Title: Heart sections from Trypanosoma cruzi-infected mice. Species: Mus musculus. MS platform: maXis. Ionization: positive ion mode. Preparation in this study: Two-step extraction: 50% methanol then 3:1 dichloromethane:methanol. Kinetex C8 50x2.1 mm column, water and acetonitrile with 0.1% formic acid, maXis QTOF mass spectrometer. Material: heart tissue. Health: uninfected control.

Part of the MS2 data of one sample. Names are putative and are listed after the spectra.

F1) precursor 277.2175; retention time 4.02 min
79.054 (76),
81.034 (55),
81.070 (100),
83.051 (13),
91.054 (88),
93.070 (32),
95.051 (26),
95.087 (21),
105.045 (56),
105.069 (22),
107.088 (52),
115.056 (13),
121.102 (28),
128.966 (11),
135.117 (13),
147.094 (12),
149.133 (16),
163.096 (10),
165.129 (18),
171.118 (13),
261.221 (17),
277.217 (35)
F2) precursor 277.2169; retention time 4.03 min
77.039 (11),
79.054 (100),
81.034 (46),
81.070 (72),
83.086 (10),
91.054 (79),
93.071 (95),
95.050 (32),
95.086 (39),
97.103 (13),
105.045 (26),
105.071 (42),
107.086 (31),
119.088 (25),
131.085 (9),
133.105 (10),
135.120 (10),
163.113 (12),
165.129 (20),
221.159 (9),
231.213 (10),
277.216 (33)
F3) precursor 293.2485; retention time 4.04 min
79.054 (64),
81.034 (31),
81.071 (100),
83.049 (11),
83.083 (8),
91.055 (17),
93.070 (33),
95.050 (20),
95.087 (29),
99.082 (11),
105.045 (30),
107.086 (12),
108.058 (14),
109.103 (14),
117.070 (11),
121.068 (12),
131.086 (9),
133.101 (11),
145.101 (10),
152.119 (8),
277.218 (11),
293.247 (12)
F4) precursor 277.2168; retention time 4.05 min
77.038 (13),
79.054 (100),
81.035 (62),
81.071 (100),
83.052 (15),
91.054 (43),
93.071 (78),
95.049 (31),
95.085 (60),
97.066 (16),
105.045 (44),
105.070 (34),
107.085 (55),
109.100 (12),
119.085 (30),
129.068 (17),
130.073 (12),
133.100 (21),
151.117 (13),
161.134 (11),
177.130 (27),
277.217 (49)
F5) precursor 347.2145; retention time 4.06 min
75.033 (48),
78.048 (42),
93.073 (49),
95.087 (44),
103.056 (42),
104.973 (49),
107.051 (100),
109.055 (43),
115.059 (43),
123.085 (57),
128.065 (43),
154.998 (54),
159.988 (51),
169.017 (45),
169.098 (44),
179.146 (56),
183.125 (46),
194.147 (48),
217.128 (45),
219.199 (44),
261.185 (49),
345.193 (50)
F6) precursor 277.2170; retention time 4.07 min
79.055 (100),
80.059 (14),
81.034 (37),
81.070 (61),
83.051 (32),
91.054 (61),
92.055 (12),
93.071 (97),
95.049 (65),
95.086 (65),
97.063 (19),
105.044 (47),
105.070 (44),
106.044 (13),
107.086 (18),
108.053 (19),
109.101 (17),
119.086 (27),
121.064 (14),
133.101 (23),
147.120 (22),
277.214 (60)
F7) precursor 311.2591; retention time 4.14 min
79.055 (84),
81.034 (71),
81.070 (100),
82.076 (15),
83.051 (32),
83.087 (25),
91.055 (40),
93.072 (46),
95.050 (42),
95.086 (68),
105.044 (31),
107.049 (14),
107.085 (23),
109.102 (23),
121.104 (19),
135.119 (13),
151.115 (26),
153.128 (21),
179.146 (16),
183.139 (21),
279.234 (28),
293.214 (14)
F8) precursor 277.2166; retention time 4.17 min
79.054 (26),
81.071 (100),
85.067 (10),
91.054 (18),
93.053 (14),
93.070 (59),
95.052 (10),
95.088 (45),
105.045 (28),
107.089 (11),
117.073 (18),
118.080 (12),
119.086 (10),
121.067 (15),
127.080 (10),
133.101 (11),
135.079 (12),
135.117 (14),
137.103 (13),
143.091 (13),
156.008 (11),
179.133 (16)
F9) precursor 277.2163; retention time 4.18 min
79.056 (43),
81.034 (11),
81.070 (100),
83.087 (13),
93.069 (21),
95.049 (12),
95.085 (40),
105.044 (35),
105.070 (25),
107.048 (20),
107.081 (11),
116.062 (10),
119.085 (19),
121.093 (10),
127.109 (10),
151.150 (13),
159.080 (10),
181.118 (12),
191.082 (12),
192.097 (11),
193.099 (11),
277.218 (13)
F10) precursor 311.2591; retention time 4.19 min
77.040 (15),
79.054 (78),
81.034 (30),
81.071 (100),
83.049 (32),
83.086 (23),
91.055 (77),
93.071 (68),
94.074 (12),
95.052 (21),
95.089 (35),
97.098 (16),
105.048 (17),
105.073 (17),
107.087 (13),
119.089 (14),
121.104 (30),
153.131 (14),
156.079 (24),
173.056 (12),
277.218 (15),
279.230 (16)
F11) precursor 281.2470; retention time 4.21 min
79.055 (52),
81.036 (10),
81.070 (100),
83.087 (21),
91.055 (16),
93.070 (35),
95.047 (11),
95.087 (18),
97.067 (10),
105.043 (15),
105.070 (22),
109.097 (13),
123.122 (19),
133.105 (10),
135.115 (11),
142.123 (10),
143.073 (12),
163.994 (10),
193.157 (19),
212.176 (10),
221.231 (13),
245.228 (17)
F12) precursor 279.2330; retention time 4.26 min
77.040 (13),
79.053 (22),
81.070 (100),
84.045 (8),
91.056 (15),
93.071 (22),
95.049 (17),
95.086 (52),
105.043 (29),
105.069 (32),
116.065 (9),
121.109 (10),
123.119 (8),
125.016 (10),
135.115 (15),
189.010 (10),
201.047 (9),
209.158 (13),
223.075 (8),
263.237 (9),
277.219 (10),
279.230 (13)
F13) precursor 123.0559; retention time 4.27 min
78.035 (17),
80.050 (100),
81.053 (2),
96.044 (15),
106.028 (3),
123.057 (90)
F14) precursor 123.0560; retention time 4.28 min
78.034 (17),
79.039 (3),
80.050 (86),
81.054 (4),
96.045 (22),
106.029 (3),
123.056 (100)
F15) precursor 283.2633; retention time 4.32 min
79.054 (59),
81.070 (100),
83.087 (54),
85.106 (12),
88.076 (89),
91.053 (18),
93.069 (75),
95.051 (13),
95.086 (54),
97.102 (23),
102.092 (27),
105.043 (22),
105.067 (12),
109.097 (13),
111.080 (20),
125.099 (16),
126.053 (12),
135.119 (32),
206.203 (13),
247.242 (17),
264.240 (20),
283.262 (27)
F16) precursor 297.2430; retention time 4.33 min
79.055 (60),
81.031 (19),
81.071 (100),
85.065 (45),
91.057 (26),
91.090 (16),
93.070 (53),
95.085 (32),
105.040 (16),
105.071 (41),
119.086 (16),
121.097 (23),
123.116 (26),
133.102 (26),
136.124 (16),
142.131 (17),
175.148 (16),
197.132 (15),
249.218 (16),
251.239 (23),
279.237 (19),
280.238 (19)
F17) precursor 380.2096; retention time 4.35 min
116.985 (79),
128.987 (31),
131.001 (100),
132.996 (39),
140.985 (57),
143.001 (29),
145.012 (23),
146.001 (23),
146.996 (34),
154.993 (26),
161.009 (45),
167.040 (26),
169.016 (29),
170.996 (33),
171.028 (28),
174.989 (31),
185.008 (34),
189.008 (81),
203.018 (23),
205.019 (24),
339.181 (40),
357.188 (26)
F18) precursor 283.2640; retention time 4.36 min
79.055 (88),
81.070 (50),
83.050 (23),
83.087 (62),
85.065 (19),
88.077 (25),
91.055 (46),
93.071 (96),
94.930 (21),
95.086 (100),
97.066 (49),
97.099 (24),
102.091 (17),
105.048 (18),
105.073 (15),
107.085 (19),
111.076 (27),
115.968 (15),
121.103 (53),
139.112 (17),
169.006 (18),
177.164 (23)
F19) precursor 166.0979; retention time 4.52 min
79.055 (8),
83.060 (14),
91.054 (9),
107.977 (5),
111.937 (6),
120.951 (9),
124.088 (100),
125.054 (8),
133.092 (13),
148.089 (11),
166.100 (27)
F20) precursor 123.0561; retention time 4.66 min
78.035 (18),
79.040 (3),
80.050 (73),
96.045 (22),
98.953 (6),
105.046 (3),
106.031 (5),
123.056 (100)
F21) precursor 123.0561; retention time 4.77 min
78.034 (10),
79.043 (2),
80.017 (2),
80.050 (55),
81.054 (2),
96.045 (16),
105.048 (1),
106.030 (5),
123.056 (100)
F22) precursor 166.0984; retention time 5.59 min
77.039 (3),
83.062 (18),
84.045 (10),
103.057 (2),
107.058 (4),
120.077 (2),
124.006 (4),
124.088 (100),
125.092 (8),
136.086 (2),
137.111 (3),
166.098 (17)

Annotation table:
F1 (277.2175): The ion is C18H29O2+.
Peak formulas, by exact mass: 79.054 C6H7+; 81.034 C5H5O+; 81.070 C6H9+; 91.054 C7H7+; 93.070 C7H9+; 95.087 C7H11+; 105.069 C8H9+; 121.102 C9H13+; 135.117 C10H15+; 149.133 C11H17+; 165.129 C11H17O+; 277.217 C18H29O2+ (precursor)
F2 (277.2169): The ion is C18H29O2+.
Peak formulas, by exact mass: 77.039 C6H5+; 79.054 C6H7+; 81.034 C5H5O+; 81.070 C6H9+; 83.086 C6H11+; 91.054 C7H7+; 93.071 C7H9+; 95.050 C6H7O+; 95.086 C7H11+; 105.071 C8H9+; 107.086 C8H11+; 131.085 C10H11+; 163.113 C11H15O+; 165.129 C11H17O+; 231.213 C17H27+ (loss of CH2O2); 277.216 C18H29O2+ (precursor)
F3 (293.2485): The ion is C19H33O2+.
Peak formulas, by exact mass: 79.054 C6H7+; 81.034 C5H5O+; 81.071 C6H9+; 83.049 C5H7O+; 91.055 C7H7+; 93.070 C7H9+; 95.050 C6H7O+; 95.087 C7H11+; 99.082 C6H11O+; 107.086 C8H11+; 109.103 C8H13+; 117.070 C9H9+; 131.086 C10H11+; 133.101 C10H13+; 145.101 C11H13+; 277.218 C18H29O2+ (loss of CH4); 293.247 C19H33O2+ (precursor)
F4 (277.2168): The ion is C18H29O2+.
Peak formulas, by exact mass: 77.038 C6H5+; 79.054 C6H7+; 81.035 C5H5O+; 81.071 C6H9+; 91.054 C7H7+; 93.071 C7H9+; 95.049 C6H7O+; 95.085 C7H11+; 97.066 C6H9O+; 105.070 C8H9+; 107.085 C8H11+; 109.100 C8H13+; 119.085 C9H11+; 129.068 C10H9+; 133.100 C10H13+; 161.134 C12H17+; 277.217 C18H29O2+ (precursor)
F5 (347.2145): Not annotated.
F6 (277.2170): The ion is C18H29O2+.
Peak formulas, by exact mass: 79.055 C6H7+; 81.034 C5H5O+; 81.070 C6H9+; 83.051 C5H7O+; 91.054 C7H7+; 93.071 C7H9+; 95.049 C6H7O+; 95.086 C7H11+; 97.063 C6H9O+; 105.070 C8H9+; 107.086 C8H11+; 109.101 C8H13+; 119.086 C9H11+; 121.064 C8H9O+; 133.101 C10H13+; 277.214 C18H29O2+ (precursor)
F7 (311.2591): The ion is C19H35O3+.
Peak formulas, by exact mass: 79.055 C6H7+; 81.034 C5H5O+; 81.070 C6H9+; 83.051 C5H7O+; 83.087 C6H11+; 91.055 C7H7+; 95.050 C6H7O+; 95.086 C7H11+; 107.049 C7H7O+; 107.085 C8H11+; 109.102 C8H13+; 153.128 C10H17O+; 183.139 C11H19O2+; 279.234 C18H31O2+ (loss of CH4O)
F8 (277.2166): The ion is C18H29O2+.
Candidates for C18H28O2 [M+H]+, with the chance of each: 19-Nor-5-androstenediol, CC12CCC3C4CCC(O)CC4=CCC3C1CCC2O, p=25%; Bolandiol, CC12CCC3C4CCC(O)C=C4CCC3C1CCC2O, p=15%; CC12CCC3C4CC=C(O)CC4CCC3C1CCC2O, p=3%; other, p=57%
Peak formulas, by exact mass: 79.054 C6H7+; 81.071 C6H9+; 91.054 C7H7+; 93.070 C7H9+; 119.086 C9H11+; 133.101 C10H13+; 135.117 C10H15+
F9 (277.2163): The ion is C18H29O2+.
Candidates for C18H28O2 [M+H]+, with the chance of each: Bolandiol, CC12CCC3C4CCC(O)C=C4CCC3C1CCC2O, p=10%; 19-Nor-5-androstenediol, CC12CCC3C4CCC(O)CC4=CCC3C1CCC2O, p=10%; other, p=80%
Peak formulas, by exact mass: 81.034 C5H5O+; 81.070 C6H9+; 83.087 C6H11+; 93.069 C7H9+; 95.049 C6H7O+; 95.085 C7H11+; 105.070 C8H9+; 107.048 C7H7O+; 119.085 C9H11+; 277.218 C18H29O2+ (precursor)
F10 (311.2591): The ion is C19H35O3+.
Peak formulas, by exact mass: 77.040 C6H5+; 79.054 C6H7+; 81.034 C5H5O+; 81.071 C6H9+; 83.049 C5H7O+; 83.086 C6H11+; 91.055 C7H7+; 93.071 C7H9+; 107.087 C8H11+; 277.218 C18H29O2+ (loss of CH6O); 279.230 C18H31O2+ (loss of CH4O)
F11 (281.2470): The ion is C18H33O2+.
Peak formulas, by exact mass: 79.055 C6H7+; 81.070 C6H9+; 83.087 C6H11+; 91.055 C7H7+; 93.070 C7H9+; 95.087 C7H11+; 105.070 C8H9+; 193.157 C13H21O+ (loss of C5H12O); 245.228 C18H29+ (loss of 2 H2O)
F12 (279.2330): The ion is C18H31O2+.
Peak formulas, by exact mass: 77.040 C6H5+; 79.053 C6H7+; 81.070 C6H9+; 91.056 C7H7+; 93.071 C7H9+; 95.049 C6H7O+; 95.086 C7H11+; 105.069 C8H9+; 279.230 C18H31O2+ (precursor)
F13 (123.0559): Nicotinamide, NC(=O)c1cccnc1; C6H6N2O, [M+H]+. No standard was run. Likely class: Pyridines and derivatives.
Candidates for C6H6N2O [M+H]+, with the chance of each: Nicotinamide, NC(=O)c1cccnc1, p=90%; other, p=10%
Peak formulas, by exact mass: 78.035 C5H4N+ (loss of CH3NO); 80.050 C5H6N+ (loss of HNCO); 96.044 C5H6NO+ (loss of HCN); 123.057 C6H7N2O+ (precursor)
F14 (123.0560): Nicotinamide, NC(=O)c1cccnc1; C6H6N2O, [M+H]+. No standard was run. Likely class: Pyridines and derivatives.
Candidates for C6H6N2O [M+H]+, with the chance of each: Nicotinamide, NC(=O)c1cccnc1, p=90%; other, p=10%
Peak formulas, by exact mass: 78.034 C5H4N+ (loss of CH3NO); 80.050 C5H6N+ (loss of HNCO); 96.045 C5H6NO+ (loss of HCN); 123.056 C6H7N2O+ (precursor)
F15 (283.2633): The ion is C18H35O2+.
Peak formulas, by exact mass: 79.054 C6H7+; 81.070 C6H9+; 83.087 C6H11+; 93.069 C7H9+; 95.086 C7H11+; 97.102 C7H13+; 111.080 C7H11O+; 247.242 C18H31+ (loss of 2 H2O); 283.262 C18H35O2+ (precursor)
F16 (297.2430): The ion is C18H33O3+.
Peak formulas, by exact mass: 79.055 C6H7+; 81.071 C6H9+; 85.065 C5H9O+; 93.070 C7H9+; 95.085 C7H11+; 105.071 C8H9+; 119.086 C9H11+; 123.116 C9H15+; 133.102 C10H13+; 251.239 C17H31O+ (loss of CH2O2)
F17 (380.2096): Not annotated.
F18 (283.2640): The ion is C18H35O2+.
Peak formulas, by exact mass: 79.055 C6H7+; 81.070 C6H9+; 83.050 C5H7O+; 83.087 C6H11+; 85.065 C5H9O+; 91.055 C7H7+; 93.071 C7H9+; 95.086 C7H11+; 97.066 C6H9O+; 107.085 C8H11+; 139.112 C9H15O+
F19 (166.0979): Ion C8H12N3O+, likely [M+H]+ of C8H11N3O; structure open.
Candidates for C8H11N3O [M+H]+, with the chance of each: N-(4,6-dimethylpyrimidin-2-yl)acetamide, CC(=O)Nc1nc(C)cc(C)n1, p=6%; 1-(4,6-dimethyl-1,3,5-triazin-2-yl)propan-2-one, CC(=O)Cc1nc(C)nc(C)n1, p=5%; CC(=O)Nc1cnc(C)nc1C (in silico), p=3%; N-(2,5-dimethylpyrimidin-4-yl)acetamide, CC(=O)Nc1nc(C)ncc1C (in silico), p=3%; other, p=83%
Peak formulas, by exact mass: 79.055 C6H7+ (loss of C2H5N3O); 83.060 C4H7N2+ (loss of C4H5NO); 91.054 C7H7+ (loss of CH5N3O); 124.088 C6H10N3+ (loss of C2H2O)
F20 (123.0561): Nicotinamide, NC(=O)c1cccnc1; C6H6N2O, [M+H]+. No standard was run. Likely class: Pyridines and derivatives.
Candidates for C6H6N2O [M+H]+, with the chance of each: Nicotinamide, NC(=O)c1cccnc1, p=90%; other, p=10%
Peak formulas, by exact mass: 78.035 C5H4N+ (loss of CH3NO); 80.050 C5H6N+ (loss of HNCO); 96.045 C5H6NO+ (loss of HCN); 105.046 C6H5N2+ (loss of H2O); 123.056 C6H7N2O+ (precursor)
F21 (123.0561): Nicotinamide, NC(=O)c1cccnc1; C6H6N2O, [M+H]+. No standard was run. Likely class: Pyridines and derivatives.
Candidates for C6H6N2O [M+H]+, with the chance of each: Nicotinamide, NC(=O)c1cccnc1, p=91%; other, p=9%
Peak formulas, by exact mass: 78.034 C5H4N+ (loss of CH3NO); 80.050 C5H6N+ (loss of HNCO); 96.045 C5H6NO+ (loss of HCN); 106.030 C6H4NO+ (loss of NH3); 123.056 C6H7N2O+ (precursor)
F22 (166.0984): Ion C8H12N3O+, likely [M+H]+ of C8H11N3O; structure open. Likely class: Organonitrogen compounds.
Candidates for C8H11N3O [M+H]+, with the chance of each: N-(4,6-dimethylpyrimidin-2-yl)acetamide, CC(=O)Nc1nc(C)cc(C)n1, p=5%; N-(2,5-dimethylpyrimidin-4-yl)acetamide, CC(=O)Nc1nc(C)ncc1C (in silico), p=5%; other, p=90%
Peak formulas, by exact mass: 83.062 C4H7N2+ (loss of C4H5NO); 84.045 C4H6NO+ (loss of C4H6N2); 124.088 C6H10N3+ (loss of C2H2O); 166.098 C8H12N3O+ (precursor)
